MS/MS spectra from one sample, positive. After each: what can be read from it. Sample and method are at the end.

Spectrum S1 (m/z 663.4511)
383.141 <7> C22H24O4P+; 439.203 <39> C26H32O4P+; 495.266 <100> C30H40O4P+ (C12H24 lost); 551.328 <21> C34H48O4P+ (C8H16 lost); 607.390 <2> C38H56O4P+ (C4H8 lost)
Result: Tris(2,4-di-tert-butylphenyl)phosphate, C42H63O4P, [M+H]+, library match (level 2). SMILES CC(C)(C)c1ccc(OP(=O)(Oc2ccc(C(C)(C)C)cc2C(C)(C)C)Oc2ccc(C(C)(C)C)cc2C(C)(C)C)c(C(C)(C)C)c1 Isomers are not excluded. Belongs to Organic acids and derivatives / Organic phosphoric acids and derivatives. It comes off at 3910 s.

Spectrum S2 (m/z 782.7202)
95.085 <25> C7H11+; 97.101 <9> C7H13+; 109.101 <20> C8H13+; 111.117 <6> C8H15+; 123.117 <13> C9H15+; 125.132 <3>; 137.132 <8> C10H17+; 146.982 <24>; 151.148 <3>; 184.073 <23>; 207.211 <2>; 211.206 <13> C14H27O+; 225.221 <7> C15H29O+; 239.237 <12> C16H31O+; 313.273 <3>; 481.425 <3>; 495.441 <16> C31H59O4+; 509.456 <100> C32H61O4+; 523.471 <78> C33H63O4+; 537.487 <84> C34H65O4+; 551.503 <18> C35H67O4+; 565.519 <6> C36H69O4+; 577.518 <11>; 599.500 <15>; 600.504 <2>; 723.494 <4>
Result: triacylglycerol; TG 45:0; C48H92O6; [M+NH4]+. Sum composition; the individual chains are not resolved. It comes off at 4199 s.

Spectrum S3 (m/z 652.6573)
266.284 <13> C18H36N+; 268.300 <43> C18H38N+; 284.295 <27> C18H38NO+; 302.305 <6> C18H40NO2+; 368.389 <13> C24H50NO+; 384.384 <6>; 616.639 <6> C42H82NO+ (2 H2O lost); 634.649 <100> C42H84NO2+ (H2O lost); 635.659 <2>
Result: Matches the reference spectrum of Cer 42:0;O2: C42H85NO3, ion [M+H]+. Sum composition; the individual chains are not resolved. Compound class: ceramide. It comes off at 3969 s.

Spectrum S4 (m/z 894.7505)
91.054 <8> C7H7+; 93.070 <8> C7H9+; 95.085 <22> C7H11+; 97.101 <8> C7H13+; 105.070 <6> C8H9+; 107.085 <6> C8H11+; 109.101 <15> C8H13+; 117.070 <6> C9H9+; 119.086 <7> C9H11+; 121.101 <13> C9H13+; 123.117 <9> C9H15+; 131.086 <9> C10H11+; 133.101 <7> C10H13+; 135.117 <11> C10H15+; 145.101 <7> C11H13+; 149.133 <6> C11H17+; 159.117 <6> C12H15+; 201.164 <6> C15H21+; 211.206 <7> C14H27O+; 265.253 <9> C18H33O+; 293.227 <6> C22H29+; 311.237 <7> C22H31O+; 549.488 <100> C35H65O4+; 550.492 <22>; 595.472 <14> C39H63O4+; 621.489 <11> C41H65O4+; 623.504 <9> C41H67O4+; 649.520 <14> C43H69O4+
Result: triacylglycerol; TG 54:7; C57H96O6; [M+NH4]+. Only the total of carbons and double bonds is known. It comes off at 4161 s.

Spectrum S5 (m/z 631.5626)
93.070 <6> C7H9+; 95.085 <35> C7H11+; 97.101 <22> C7H13+; 107.085 <6> C8H11+; 109.101 <26> C8H13+; 111.081 <2> C7H11O+; 111.117 <11> C8H15+; 113.096 <2> C7H13O+; 121.101 <22> C9H13+; 123.117 <13> C9H15+; 125.096 <2> C8H13O+; 125.133 <3> C9H17+; 135.117 <23> C10H15+; 137.133 <6> C10H17+; 139.112 <3> C9H15O+; 149.133 <13> C11H17+; 151.148 <4> C11H19+; 153.128 <2> C10H17O+; 163.148 <6> C12H19+; 165.164 <3> C12H21+; 177.164 <3> C13H21+; 179.180 <2> C13H23+; 191.180 <2> C14H23+; 247.242 <7> C18H31+; 265.253 <16> C18H33O+; 275.274 <7> C20H35+; 293.284 <16> C20H37O+; 631.567 <100> C41H75O4+ precursor
Result: Ion formula probably C41H75O4+. It comes off at 4324 s.

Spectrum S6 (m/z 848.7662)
95.085 <23> C7H11+; 97.101 <10> C7H13+; 109.101 <19> C8H13+; 111.117 <4>; 121.101 <12> C9H13+; 123.117 <13> C9H15+; 135.117 <12> C10H15+; 137.132 <7> C10H17+; 149.133 <6> C11H17+; 151.148 <4>; 163.148 <4>; 219.211 <5> C16H27+; 237.221 <7> C16H29O+; 239.237 <15> C16H31O+; 245.226 <5> C18H29+; 247.242 <5> C18H31+; 263.237 <5> C18H31O+; 265.252 <13> C18H33O+; 311.259 <5> C19H35O3+; 313.274 <24> C19H37O3+; 339.289 <6> C21H39O3+; 547.473 <14> C35H63O4+; 549.488 <88> C35H65O4+; 551.503 <52> C35H67O4+; 575.504 <100> C37H67O4+; 577.519 <68> C37H69O4+; 579.535 <15> C37H71O4+; 603.535 <18> C39H71O4+
Result: triacylglycerol; TG 50:2; C53H98O6; [M+NH4]+. It comes off at 4258 s.

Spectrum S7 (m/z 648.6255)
95.085 <2>; 121.101 <2>; 135.117 <2>; 252.269 <28> C17H34N+; 264.269 <100> C18H34N+; 282.279 <22> C18H36NO+; 292.300 <5> C20H38N+; 630.618 <6> C42H80NO2+ (H2O lost); 648.628 <4> C42H82NO3+ precursor
Result: [M+H]+ of Cer 18:1;O2/24:1, C42H81NO3 (rule-based lipid annotation). It comes off at 3767 s.

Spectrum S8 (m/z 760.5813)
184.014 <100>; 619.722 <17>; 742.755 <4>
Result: Composition C42H83NO8P+; not identified further. Likely class: Glycerophospholipids. (p = 0.99). It comes off at 3867 s.

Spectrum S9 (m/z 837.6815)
146.982 <12> C2H5NaO4P+; 614.623 <2>; 632.634 <2>; 654.615 <100>; 655.621 <9>; 778.608 <45> C44H86NNaO6P+ (C3H9N lost); 779.615 <4>; 837.682 <4> C47H95N2NaO6P+ precursor
Result: C47H95N2NaO6P+; most likely C47H95N2O6P as [M+Na]+. No structure assigned. Likely class: Sphingolipids. (p = 0.99). It comes off at 3824 s.

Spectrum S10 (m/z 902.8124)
95.085 <11> C7H11+; 97.101 <6> C7H13+; 109.101 <8> C8H13+; 111.117 <4>; 121.101 <7> C9H13+; 123.117 <3>; 135.117 <9> C10H15+; 149.132 <5> C11H17+; 163.148 <2>; 247.242 <6> C18H31+; 265.253 <21> C18H33O+; 266.256 <4>; 339.289 <5> C21H39O3+; 575.504 <2>; 603.535 <100> C39H71O4+; 604.538 <67>
Result: Lipid: TG 54:3 (C57H104O6, [M+NH4]+). Sum composition; the individual chains are not resolved. It comes off at 4275 s.

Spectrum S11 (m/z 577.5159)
91.054 <2>; 93.070 <17> C7H9+; 95.085 <100> C7H11+; 96.088 <3>; 97.064 <3>; 97.101 <41> C7H13+; 99.080 <4>; 107.085 <15> C8H11+; 109.101 <63> C8H13+; 111.080 <3>; 111.117 <15> C8H15+; 121.101 <40> C9H13+; 123.117 <27> C9H15+; 125.096 <3>; 125.133 <2>; 135.117 <39> C10H15+; 137.132 <11> C10H17+; 139.112 <3>; 149.133 <16> C11H17+; 151.148 <6> C11H19+; 153.127 <3>; 163.148 <5> C12H19+; 165.164 <5> C12H21+; 239.237 <5> C16H31O+; 247.242 <7> C18H31+; 265.252 <9> C18H33O+; 548.612 <3>; 577.518 <13> C37H69O4+ precursor
Result: Composition C37H69O4+; not identified further. Likely class: Glycerolipids. (p = 1.00). It comes off at 4232 s.

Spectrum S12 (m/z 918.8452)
95.085 <30> C7H11+; 97.101 <16> C7H13+; 109.101 <22> C8H13+; 111.117 <11> C8H15+; 121.101 <13> C9H13+; 123.117 <14> C9H15+; 135.117 <15> C10H15+; 149.133 <9> C11H17+; 265.253 <21> C18H33O+; 279.268 <10> C19H35O+; 311.237 <8> C22H31O+; 577.519 <16> C37H69O4+; 578.522 <20>; 591.533 <26> C38H71O4+; 592.538 <37>; 603.536 <8> C39H71O4+; 604.539 <12>; 605.551 <41> C39H73O4+; 606.554 <60>; 617.551 <32> C40H73O4+; 618.554 <49>; 619.566 <65> C40H75O4+; 620.569 <100>; 631.565 <10> C41H75O4+; 632.569 <18>; 634.584 <9>; 645.582 <20> C42H77O4+; 646.585 <36>
Result: [M+NH4]+ of TG 55:2, C58H108O6 (rule-based lipid annotation). Only the total of carbons and double bonds is known. It comes off at 4336 s.

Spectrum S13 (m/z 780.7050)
95.085 <24> C7H11+; 97.101 <9> C7H13+; 109.101 <20> C8H13+; 111.117 <7> C8H15+; 121.101 <10> C9H13+; 123.117 <14> C9H15+; 135.117 <10> C10H15+; 137.132 <8> C10H17+; 211.206 <13> C14H27O+; 219.211 <5> C16H27+; 225.221 <6> C15H29O+; 237.221 <7> C16H29O+; 239.237 <7> C16H31O+; 285.243 <8> C17H33O3+; 299.258 <6> C18H35O3+; 313.273 <6> C19H37O3+; 481.424 <24> C30H57O4+; 493.425 <5> C31H57O4+; 495.441 <43> C31H59O4+; 507.441 <58> C32H59O4+; 509.456 <65> C32H61O4+; 521.456 <53> C33H61O4+; 523.471 <24> C33H63O4+; 535.472 <100> C34H63O4+; 537.486 <12> C34H65O4+; 549.487 <23> C35H65O4+; 563.503 <31> C36H67O4+; 577.518 <7> C37H69O4+
Result: triacylglycerol; TG 45:1; C48H90O6; [M+NH4]+. It comes off at 4152 s.

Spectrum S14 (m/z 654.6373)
95.085 <2>; 127.075 <3>; 254.284 <2>; 266.284 <22> C18H36N+; 284.295 <29> C18H38NO+; 370.368 <10> C23H48NO2+; 618.617 <10> C41H80NO2+ (2 H2O lost); 636.628 <100> C41H82NO3+ (H2O lost)
Result: C41H84NO4+; most likely C41H83NO4 as [M+H]+. No structure assigned. (p = 1.00). It comes off at 3753 s.

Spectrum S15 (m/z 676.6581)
121.101 <2>; 280.300 <28> C19H38N+; 292.300 <100> C20H38N+; 310.310 <22> C20H40NO+; 384.383 <2>; 658.649 <7> C44H84NO2+ (H2O lost)
Result: C44H86NO3+; most likely C44H85NO3 as [M+H]+. No structure assigned. Likely class: Sphingolipids. (p = 0.99). It comes off at 3873 s.

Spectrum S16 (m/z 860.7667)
95.085 <22> C7H11+; 97.101 <11> C7H13+; 107.085 <5> C8H11+; 109.101 <15> C8H13+; 111.117 <6> C8H15+; 121.101 <15> C9H13+; 123.117 <11> C9H15+; 135.117 <18> C10H15+; 137.133 <7> C10H17+; 149.133 <9> C11H17+; 184.073 <12>; 237.221 <9> C16H29O+; 247.242 <5> C18H31+; 251.237 <11> C17H31O+; 263.237 <5> C18H31O+; 265.253 <16> C18H33O+; 339.289 <7> C21H39O3+; 547.472 <7> C35H63O4+; 549.488 <5> C35H65O4+; 561.488 <100> C36H65O4+; 563.503 <37> C36H67O4+; 575.504 <75> C37H67O4+; 577.517 <5> C37H69O4+; 587.503 <25> C38H67O4+; 589.519 <63> C38H69O4+; 601.519 <13> C39H69O4+; 603.535 <17> C39H71O4+; 615.535 <6> C40H71O4+
Result: [M+NH4]+ of TG 51:3, C54H98O6 (rule-based lipid annotation). Only the total of carbons and double bonds is known. It comes off at 4217 s.

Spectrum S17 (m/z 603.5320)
93.070 <23> C7H9+; 95.085 <100> C7H11+; 96.089 <4>; 97.065 <5> C6H9O+; 97.101 <56> C7H13+; 99.080 <4> C6H11O+; 107.085 <24> C8H11+; 109.101 <70> C8H13+; 111.080 <6> C7H11O+; 111.117 <26> C8H15+; 113.096 <4> C7H13O+; 121.101 <73> C9H13+; 123.117 <27> C9H15+; 125.096 <5> C8H13O+; 135.117 <73> C10H15+; 137.133 <10> C10H17+; 139.112 <7> C9H15O+; 149.133 <36> C11H17+; 151.148 <10> C11H19+; 153.128 <7> C10H17O+; 163.148 <14> C12H19+; 165.164 <10> C12H21+; 177.164 <5> C13H21+; 191.179 <5> C14H23+; 247.242 <22> C18H31+; 265.253 <40> C18H33O+; 266.256 <5>; 603.535 <53> C39H71O4+ precursor
Result: Composition C39H71O4+; not identified further. Likely class: Glycerolipids. (p = 1.00). It comes off at 4277 s.

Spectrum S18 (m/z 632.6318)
252.269 <12> C17H34N+; 264.269 <100> C18H34N+; 265.272 <7>; 282.279 <21> C18H36NO+; 292.300 <5> C20H38N+; 368.389 <3>; 614.624 <3>
Result: Head-group and chain ions give ceramide: Cer 18:1;O2/24:0, C42H83NO3, [M+H-H2O]+. Double-bond positions are not determined. It comes off at 3937 s.

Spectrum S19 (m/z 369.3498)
95.085 <4> C7H11+; 109.101 <6> C8H13+; 111.117 <2> C8H15+; 121.101 <3> C9H13+; 123.117 <3> C9H15+; 133.101 <2> C10H13+; 135.117 <9> C10H15+; 147.117 <14> C11H15+; 149.133 <6> C11H17+; 161.133 <13> C12H17+; 163.148 <3> C12H19+; 175.148 <6> C13H19+ (C14H26 lost); 189.164 <5> C14H21+ (C13H24 lost); 201.164 <2> C15H21+ (C12H24 lost); 203.179 <4> C15H23+ (C12H22 lost); 205.195 <2> C15H25+ (C12H20 lost); 215.179 <5> C16H23+ (C11H22 lost); 217.195 <2> C16H25+ (C11H20 lost); 219.211 <2> C16H27+ (C11H18 lost); 229.195 <3> C17H25+ (C10H20 lost); 233.227 <4> C17H29+ (C10H16 lost); 243.211 <6> C18H27+ (C9H18 lost); 247.242 <3> C18H31+ (C9H14 lost); 257.226 <5> C19H29+ (C8H16 lost); 259.242 <5> C19H31+ (C8H14 lost); 273.258 <3> C20H33+ (C7H12 lost); 287.273 <4> C21H35+ (C6H10 lost); 369.352 <100> C27H45+ precursor
Result: Composition C27H45+; not identified further. Likely class: Steroids and steroid derivatives. (p = 1.00). It comes off at 4461 s.

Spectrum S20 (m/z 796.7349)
95.085 <9> C7H11+; 97.101 <3>; 109.101 <8> C8H13+; 111.117 <2>; 123.117 <5> C9H15+; 137.132 <3>; 211.206 <8> C14H27O+; 239.237 <10> C16H31O+; 313.274 <2>; 495.441 <12> C31H59O4+; 523.472 <100> C33H63O4+; 551.503 <58> C35H67O4+; 579.535 <4> C37H71O4+
Result: Level 3: TG 46:0 | C49H94O6 | [M+NH4]+. It comes off at 4237 s.

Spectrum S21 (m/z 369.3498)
95.085 <7> C7H11+; 107.085 <3> C8H11+; 109.101 <10> C8H13+; 111.117 <3> C8H15+; 121.101 <5> C9H13+; 123.117 <6> C9H15+; 133.101 <4> C10H13+; 135.117 <14> C10H15+; 147.117 <21> C11H15+; 149.133 <8> C11H17+; 161.133 <18> C12H17+; 163.148 <4> C12H19+; 175.148 <8> C13H19+ (C14H26 lost); 189.164 <6> C14H21+ (C13H24 lost); 201.164 <4> C15H21+ (C12H24 lost); 203.180 <5> C15H23+ (C12H22 lost); 215.179 <8> C16H23+ (C11H22 lost); 217.195 <3> C16H25+ (C11H20 lost); 219.211 <3> C16H27+ (C11H18 lost); 229.195 <5> C17H25+ (C10H20 lost); 233.227 <4> C17H29+ (C10H16 lost); 243.211 <7> C18H27+ (C9H18 lost); 247.242 <3> C18H31+ (C9H14 lost); 257.227 <6> C19H29+ (C8H16 lost); 259.242 <8> C19H31+ (C8H14 lost); 273.258 <5> C20H33+ (C7H12 lost); 287.273 <5> C21H35+ (C6H10 lost); 369.352 <100> C27H45+ precursor
Result: Composition C27H45+; not identified further. Likely class: Steroids and steroid derivatives. (p = 1.00). It comes off at 4336 s.

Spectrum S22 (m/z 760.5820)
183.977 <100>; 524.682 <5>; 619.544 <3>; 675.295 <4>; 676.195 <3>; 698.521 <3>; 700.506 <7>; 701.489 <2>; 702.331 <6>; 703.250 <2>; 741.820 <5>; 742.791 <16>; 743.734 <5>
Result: Composition C42H83NO8P+; not identified further. Likely class: Glycerophospholipids. (p = 0.91). It comes off at 4853 s.

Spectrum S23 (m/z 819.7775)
95.085 <8> C7H11+; 97.101 <29> C7H13+; 103.075 <4> C5H11O2+; 109.101 <6> C8H13+; 111.117 <16> C8H15+; 123.117 <3>; 125.132 <5> C9H17+; 135.117 <2>; 184.073 <6>; 229.217 <3>; 239.237 <4> C16H31O+; 257.247 <100> C16H33O2+; 313.274 <4>; 551.503 <8> C35H67O4+; 563.539 <9> C37H71O3+
Result: C53H103O5+; most likely C53H102O5 as [M+H]+. No structure assigned. Likely class: Glycerolipids. (p = 0.96). It comes off at 4346 s.

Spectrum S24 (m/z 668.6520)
95.085 <10> C7H11+; 97.101 <6> C7H13+; 109.101 <7> C8H13+; 111.117 <4>; 123.117 <3>; 254.284 <12> C17H36N+; 266.284 <80> C18H36N+; 284.295 <91> C18H38NO+; 294.316 <6> C20H40N+; 302.305 <2>; 311.295 <2>; 312.326 <6> C20H42NO+; 366.373 <4> C24H48NO+; 384.384 <11> C24H50NO2+; 556.400 <3>; 612.463 <3>; 632.634 <22> C42H82NO2+ (2 H2O lost); 650.645 <100> C42H84NO3+ (H2O lost)
Result: C42H86NO4+; most likely C42H85NO4 as [M+H]+. No structure assigned. Likely class: Sphingolipids. (p = 0.99). It comes off at 3809 s.

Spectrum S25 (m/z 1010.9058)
91.054 <32> C7H7+; 93.070 <16> C7H9+; 95.085 <46> C7H11+; 97.101 <20> C7H13+; 105.070 <26> C8H9+; 109.101 <37> C8H13+; 117.070 <22> C9H9+; 119.085 <31> C9H11+; 121.101 <21> C9H13+; 123.117 <20> C9H15+; 131.085 <32> C10H11+; 133.101 <29> C10H13+; 135.117 <16> C10H15+; 145.101 <24> C11H13+; 147.117 <18> C11H15+; 201.164 <22> C15H21+; 203.179 <41> C15H23+; 269.226 <22> C20H29+; 287.237 <16> C20H31O+; 313.252 <24> C22H33O+; 339.289 <20> C21H39O3+; 425.400 <33> C27H53O3+; 625.519 <60> C41H69O4+; 653.549 <16> C43H73O4+; 663.629 <82> C43H83O4+; 689.644 <100> C45H85O4+; 709.614 <18> C47H81O4+; 737.644 <42> C49H85O4+
Result: [M+NH4]+ of TG 62:5, C65H116O6 (rule-based lipid annotation). It comes off at 4394 s.

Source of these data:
Species: Homo sapiens
Instrument: LTQ Orbitrap Velos
Preparation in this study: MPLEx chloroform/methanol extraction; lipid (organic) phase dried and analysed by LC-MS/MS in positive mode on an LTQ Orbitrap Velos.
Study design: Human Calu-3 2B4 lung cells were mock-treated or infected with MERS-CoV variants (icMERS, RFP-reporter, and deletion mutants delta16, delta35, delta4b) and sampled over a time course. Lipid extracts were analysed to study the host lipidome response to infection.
Material: Calu-3 2B4 cells
Method: lipidomics, positive mode
Treatment: MERS-CoV expressing RFP infection
Time: 0 hours
Title: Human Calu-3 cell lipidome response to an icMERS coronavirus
